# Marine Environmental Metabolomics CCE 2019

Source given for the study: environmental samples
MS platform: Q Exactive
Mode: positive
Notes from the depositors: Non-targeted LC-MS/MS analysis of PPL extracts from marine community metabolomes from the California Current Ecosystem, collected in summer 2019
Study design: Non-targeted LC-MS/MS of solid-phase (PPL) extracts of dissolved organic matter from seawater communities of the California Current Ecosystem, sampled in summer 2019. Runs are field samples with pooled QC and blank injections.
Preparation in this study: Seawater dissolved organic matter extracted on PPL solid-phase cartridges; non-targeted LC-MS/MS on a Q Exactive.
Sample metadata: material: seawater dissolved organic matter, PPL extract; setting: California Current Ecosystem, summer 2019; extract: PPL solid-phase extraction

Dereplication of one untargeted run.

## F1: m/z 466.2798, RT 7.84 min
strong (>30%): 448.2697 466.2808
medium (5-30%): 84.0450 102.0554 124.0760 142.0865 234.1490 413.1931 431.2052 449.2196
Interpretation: Ion formula C25H40NO7+; adduct and structure open. Estimated probability 1.00.
Peak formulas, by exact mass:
m/z 84.0450 C4H6NO+
m/z 102.0554 C4H8NO2+
m/z 124.0760 C7H10NO+
m/z 142.0865 C7H12NO2+
m/z 234.1490 C14H20NO2+
m/z 448.2697 C25H38NO6+
m/z 466.2808 C25H40NO7+ (precursor)

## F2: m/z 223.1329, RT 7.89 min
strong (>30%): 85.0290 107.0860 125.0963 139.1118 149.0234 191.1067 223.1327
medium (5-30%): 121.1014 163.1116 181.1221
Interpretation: Ion formula C13H19O3+; adduct and structure open. Estimated probability 0.99.
Peak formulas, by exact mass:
m/z 85.0290 C4H5O2+
m/z 107.0860 C8H11+
m/z 121.1014 C9H13+
m/z 125.0963 C8H13O+
m/z 139.1118 C9H15O+
m/z 163.1116 C11H15O+
m/z 181.1221 C11H17O2+
m/z 191.1067 C12H15O2+
m/z 223.1327 C13H19O3+ (precursor)

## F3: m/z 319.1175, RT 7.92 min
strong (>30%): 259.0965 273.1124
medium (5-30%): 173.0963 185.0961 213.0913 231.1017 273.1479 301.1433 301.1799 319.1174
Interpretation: Likely formula C17H18O6 ([M+H]+, ion C17H19O6+). Estimated probability 0.84.
Peak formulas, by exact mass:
m/z 185.0961 C13H13O+
m/z 213.0913 C14H13O2+
m/z 231.1017 C14H15O3+
m/z 259.0965 C15H15O4+
m/z 273.1124 C16H17O4+
m/z 319.1174 C17H19O6+ (precursor)
